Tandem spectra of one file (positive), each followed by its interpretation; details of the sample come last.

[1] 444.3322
(444.3315,1.000) C24H46NO6+ precursor
(427.2058,0.134)
(409.2402,0.070)
(267.1384,0.069)
(257.1540,0.076)
(236.1492,0.110) C10H22NO5+
(229.1233,0.090) C15H17O2+
(211.1123,0.078) C15H15O+
(203.1066,0.082) C13H15O2+
(173.0961,0.110) C12H13O+
(159.1172,0.075) C12H15+
(157.1013,0.101) C12H13+
(149.0960,0.073) C10H13O+
(145.1017,0.131) C11H13+
(133.1012,0.092) C10H13+
(131.0857,0.092) C10H11+
(123.0806,0.088) C8H11O+
(121.1013,0.126) C9H13+
(119.0860,0.135) C9H11+
(109.0654,0.190) C7H9O+
(107.0859,0.167) C8H11+
(105.0703,0.085) C8H9+
(97.0652,0.123) C6H9O+
(95.0860,0.121) C7H11+
(95.0495,0.087) C6H7O+
(93.0704,0.108) C7H9+
(91.0548,0.078) C7H7+
(81.0705,0.151) C6H9+
lyso-DGTS or lyso-DGTA betaine lipid; LDGTS 14:1; C24H45NO6; [M+H]+. Observed at 9.7 min.

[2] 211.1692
(211.1692,0.192) C13H23O2+ precursor
(193.1588,0.233) C13H21O+ (H2O lost)
(175.1482,0.714) C13H19+ (2 H2O lost)
(169.1003,0.081)
(155.0855,0.080)
(151.1482,0.144) C11H19+ (C2H4O2 lost)
(151.1123,0.103) C10H15O+ (C3H8O lost)
(149.1328,0.111) C11H17+ (C2H6O2 lost)
(147.1172,0.093) C11H15+ (C2H8O2 lost)
(137.0961,0.146) C9H13O+ (C4H10O lost)
(135.1169,0.080) C10H15+ (C3H8O2 lost)
(133.1012,0.364) C10H13+ (C3H10O2 lost)
(123.0807,0.125) C8H11O+ (C5H12O lost)
(121.1013,0.105) C9H13+ (C4H10O2 lost)
(119.0857,0.343)
(111.0809,0.098) C7H11O+
(109.1015,0.609) C8H13+
(107.0859,0.140) C8H11+
(105.0704,0.200) C8H9+
(97.1019,0.288) C7H13+
(97.0653,0.119) C6H9O+
(95.0861,1.000) C7H11+
(93.0705,0.259) C7H9+
(91.0548,0.154) C7H7+
(85.0653,0.087) C5H9O+
(83.0862,0.304) C6H11+
(81.0705,0.448) C6H9+
(79.0548,0.117) C6H7+
Ion formula C13H23O2+; adduct and structure open. Estimated probability 1.00. Observed at 9.4 min.

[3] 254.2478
(254.2482,0.033) C16H32NO+ precursor
(237.1484,0.105)
(237.1118,0.037)
(236.1363,0.031)
(222.2214,0.034)
(219.1377,0.083)
(219.1024,0.027)
(208.1414,0.034)
(205.1953,0.212) C15H25+ (CH7NO lost)
(191.1433,0.038)
(191.1063,0.056)
(177.0909,0.034)
(163.1483,0.041)
(149.1326,0.719)
(137.1326,0.359) C10H17+
(135.1170,0.318) C10H15+
(123.1171,0.301) C9H15+
(121.1015,0.282) C9H13+
(119.0858,0.030)
(111.1173,0.117) C8H15+
(109.1016,0.637) C8H13+
(107.0859,0.234) C8H11+
(97.1017,0.056) C7H13+
(95.0860,0.771) C7H11+
(93.0704,0.232) C7H9+
(83.0861,0.039)
(81.0705,1.000) C6H9+
(79.0550,0.072) C6H7+
Ion formula C16H32NO+; adduct and structure open. Likely class: Prenol lipids. Estimated probability 0.99. Observed at 7.5 min.
Chance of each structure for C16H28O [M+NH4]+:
- 3-methoxy-3,7,11-trimethyldodeca-1,6,10-triene, C=CC(C)(CCC=C(C)CCC=C(C)C)OC: 19%
- 1-methoxy-3,7,11-trimethyldodeca-2,6,10-triene, COCC=C(C)CCC=C(C)CCC=C(C)C: 5%
- none of these: 76%

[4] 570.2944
(552.2693,0.257)
(534.3790,0.228)
(309.2429,0.521) C19H33O3+
(292.2639,0.234) C19H34NO+
(279.2787,0.327)
(235.2059,1.000) C16H27O+
(217.1953,0.967) C16H25+
(184.0741,0.164) C9H12O4+•
(175.1493,0.161) C13H19+
(161.1325,0.260) C12H17+
(147.1167,0.224) C11H15+
(137.1329,0.190) C10H17+
(135.1171,0.396) C10H15+
(133.1013,0.303) C10H13+
(123.1171,0.206) C9H15+
(123.0812,0.140) C8H11O+
(121.1014,0.281) C9H13+
(119.0857,0.267) C9H11+
(109.1017,0.376) C8H13+
(109.0655,0.161) C7H9O+
(107.0858,0.350) C8H11+
(105.0705,0.262) C8H9+
(104.1076,0.138)
(97.0651,0.262) C6H9O+
(95.0861,0.664) C7H11+
(93.0706,0.395) C7H9+
(84.0816,0.135)
(81.0705,0.736) C6H9+
Ion formula C25H48NO11S+; adduct and structure open. Estimated probability 0.92. Observed at 9.5 min.

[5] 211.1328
(211.1324,0.164) C12H19O3+ precursor
(193.1225,0.041)
(179.1066,0.089)
(165.1272,0.088) C11H17O+ (CH2O2 lost)
(151.1118,1.000) C10H15O+ (C2H4O2 lost)
(147.1172,0.027)
(133.1014,0.065)
(123.1170,0.043)
(123.0807,0.233) C8H11O+ (C4H8O2 lost)
(109.1013,0.025) C8H13+
(109.0651,0.054)
(107.0860,0.021)
(105.0701,0.024)
(95.0862,0.036) C7H11+
(81.0704,0.039) C6H9+
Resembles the [M+H]+ spectrum of Godecke (O=C1CC2(CCCCC2)CO1, m/z 155.1067); the precursor differs by +C3H4O. Formula C12H18O3, [M+H]+. Treat the relationship as a lead only. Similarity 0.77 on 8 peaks. Observed at 8.7 min.

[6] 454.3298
(454.3315,0.191) C22H49NO6P+ precursor
(405.1898,0.035)
(184.0737,0.127) C5H15NO4P+
(171.1170,0.030)
(169.1012,0.032)
(159.1173,0.032)
(157.1017,0.034)
(149.0963,0.030)
(145.1015,0.045) C11H13+
(135.1172,0.033)
(135.0808,0.032)
(133.1016,0.053) C10H13+
(131.0859,0.035)
(125.0004,0.071) C2H6O4P+
(123.0809,0.031)
(121.1015,0.038)
(119.0860,0.053) C9H11+
(109.1018,0.038)
(109.0653,0.035)
(107.0859,0.057) C8H11+
(105.0706,0.035)
(104.1075,1.000) C5H14NO+
(95.0862,0.041) C7H11+
(93.0704,0.048) C7H9+
(86.0972,0.095) C5H12N+
(83.0498,0.039)
(81.0707,0.044) C6H9+
(79.0550,0.030)
Likely formula C22H48NO6P ([M+H]+, ion C22H49NO6P+). Likely class: Glycerophospholipids. Estimated probability 0.94. Observed at 9.9 min.

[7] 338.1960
(321.2067,0.344)
(321.1700,1.000) C18H25O5+ (NH3 lost)
(321.1331,0.177)
(303.1958,0.452)
(303.1594,0.635) C18H23O4+ (H2O + NH3 lost)
(289.1435,0.141)
(285.1852,0.428)
(285.1491,0.207) C18H21O3+ (2 H2O + NH3 lost)
(275.1646,0.445) C17H23O3+ (CH5NO2 lost)
(263.0918,0.164)
(261.1852,0.123) C17H25O2+ (CH3NO3 lost)
(261.1485,0.232)
(261.1107,0.162)
(259.1696,0.120) C17H23O2+ (CH5NO3 lost)
(257.1540,0.286) C17H21O2+ (CH7NO3 lost)
(253.0706,0.534)
(243.1375,0.213)
(229.1591,0.123) C16H21O+
(225.0758,0.227) C11H13O5+
(215.1431,0.186) C15H19O+
(201.1271,0.135)
(175.1120,0.120) C12H15O+
(173.1329,0.117) C13H17+
(171.1168,0.130) C13H15+
(133.1014,0.159) C10H13+
(121.1012,0.140) C9H13+
(119.0860,0.116) C9H11+
(107.0859,0.144) C8H11+
Likely formula C18H24O5 ([M+NH4]+, ion C18H28NO5+). Estimated probability 0.96. Observed at 8.2 min.

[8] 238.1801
(238.1801,1.000) C14H24NO2+ precursor
(221.1538,0.008)
(220.1702,0.037) C14H22NO+ (H2O lost)
(220.1390,0.011)
(210.0764,0.010)
(206.1177,0.043)
(203.1437,0.010)
(194.1899,0.015)
(192.1382,0.267) C12H18NO+ (C2H6O lost)
(182.0817,0.022)
(179.1427,0.006)
(178.1225,0.045) C11H16NO+ (C3H8O lost)
(164.1070,0.082) C10H14NO+ (C4H10O lost)
(164.0793,0.008)
(161.0953,0.006)
(161.0598,0.008)
(150.0914,0.101) C9H12NO+ (C5H12O lost)
(138.0914,0.015) C8H12NO+
(136.1115,0.006)
(135.1169,0.007)
(133.1011,0.008)
(121.1013,0.006)
(119.0859,0.007)
(115.0756,0.006)
(105.0702,0.006)
(97.0651,0.008)
(96.0813,0.006)
(95.0496,0.007)
Ion formula C14H24NO2+; adduct and structure open. Estimated probability 0.99. Observed at 8.0 min.

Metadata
Instrument: Q Exactive
Preparation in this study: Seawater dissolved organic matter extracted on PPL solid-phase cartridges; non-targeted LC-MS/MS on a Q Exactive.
Sample metadata: run type: pooled QC
Data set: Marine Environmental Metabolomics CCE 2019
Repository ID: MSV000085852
